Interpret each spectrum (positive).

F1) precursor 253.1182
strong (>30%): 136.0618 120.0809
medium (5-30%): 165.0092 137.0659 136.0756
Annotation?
Likely formula C12H16N2O4 ([M+H]+, ion C12H17N2O4+). Class: Carboxylic acids and derivatives. RT = 0.5 min.
Assigned peaks: 120.0809: C8H10N+; 136.0756: C8H10NO+
Ranked candidates for C12H16N2O4 [M+H]+: H-Phe-Ser-OH, NC(Cc1ccccc1)C(=O)NC(CO)C(=O)O 38%; not listed 62%

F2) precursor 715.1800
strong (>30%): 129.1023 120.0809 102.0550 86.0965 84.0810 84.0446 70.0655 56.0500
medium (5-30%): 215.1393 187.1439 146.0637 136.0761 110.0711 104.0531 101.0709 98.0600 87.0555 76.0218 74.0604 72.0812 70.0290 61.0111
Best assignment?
C25H39N4O16S2+ fits the precursor and fragments; [M+H]+ of C25H38N4O16S2. Structure not assigned. RT = 4.2 min.
Assigned peaks: 56.0500: C3H6N+; 61.0111: C2H5S+; 70.0290: C3H4NO+; 70.0655: C4H8N+; 72.0812: C4H10N+; 74.0604: C3H8NO+; 76.0218: C2H6NS+; 84.0446: C4H6NO+; 84.0810: C5H10N+; 86.0965: C5H12N+; 87.0555: C3H7N2O+; 98.0600: C5H8NO+; 101.0709: C4H9N2O+; 102.0550: C4H8NO2+; 104.0531: C4H10NS+; 110.0711: C5H8N3+; 120.0809: C8H10N+; 129.1023: C6H13N2O+; 136.0761: C8H10NO+; 146.0637: C6H12NOS+; 187.1439: C9H19N2O2+; 215.1393: C10H19N2O3+

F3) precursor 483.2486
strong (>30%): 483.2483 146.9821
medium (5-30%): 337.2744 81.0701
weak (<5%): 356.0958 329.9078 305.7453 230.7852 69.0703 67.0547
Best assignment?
The ion is C23H41NaO7P+. Another ion of the same compound would help confirm this. RT = 6.0 min.
Assigned peaks: 67.0547: C5H7+; 69.0703: C5H9+; 81.0701: C6H9+; 146.9821: C2H5NaO4P+; 337.2744: C21H37O3+; 483.2483: C23H41NaO7P+ (precursor)

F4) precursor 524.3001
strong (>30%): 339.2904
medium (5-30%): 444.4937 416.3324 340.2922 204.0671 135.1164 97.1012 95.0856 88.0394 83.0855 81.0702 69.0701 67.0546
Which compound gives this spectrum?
The ion is C24H47NO9P+. Class: Glycerophospholipids. RT = 6.2 min.
Assigned peaks: 67.0546: C5H7+; 69.0701: C5H9+; 81.0702: C6H9+; 83.0855: C6H11+; 88.0394: C3H6NO2+; 95.0856: C7H11+; 97.1012: C7H13+; 135.1164: C10H15+; 339.2904: C21H39O3+

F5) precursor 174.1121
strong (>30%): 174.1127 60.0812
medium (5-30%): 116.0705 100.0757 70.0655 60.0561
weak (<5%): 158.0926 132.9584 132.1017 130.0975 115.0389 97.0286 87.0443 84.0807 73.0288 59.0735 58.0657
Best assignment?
The ion is C8H16NO3+. RT = 0.2 min.
Assigned peaks: 58.0657: C3H8N+; 60.0812: C3H10N+; 70.0655: C4H8N+; 73.0288: C3H5O2+; 84.0807: C5H10N+ (loss of C3H6O3); 87.0443: C4H7O2+ (loss of C4H9NO); 97.0286: C5H5O2+ (loss of C3H11NO); 100.0757: C5H10NO+ (loss of C3H6O2); 115.0389: C5H7O3+ (loss of C3H9N); 116.0705: C5H10NO2+ (loss of C3H6O); 132.1017: C6H14NO2+ (loss of C2H2O); 174.1127: C8H16NO3+ (precursor)
Ranked candidates for C8H16NO3 [M]+: CC(=O)CC(C(=O)O)[N+](C)(C)C (in silico) 8%; CC(=O)C(=O)C(O)C[N+](C)(C)C (in silico) 8%; not listed 84%

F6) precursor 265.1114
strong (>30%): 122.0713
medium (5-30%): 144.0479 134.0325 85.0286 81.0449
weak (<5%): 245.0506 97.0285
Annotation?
The ion is C12H17N4OS+. Class: Diazines. RT = 0.3 min.
Assigned peaks: 81.0449: C4H5N2+; 122.0713: C6H8N3+; 144.0479: C6H10NOS+

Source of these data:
Organism: Mus musculus
MS platform: Q Exactive
Method: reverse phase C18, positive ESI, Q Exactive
Material: liver
Extract: methanol-water (1:1)
Title: ABX 3D Mouse Plates 1-16
Tags: 3DMouse
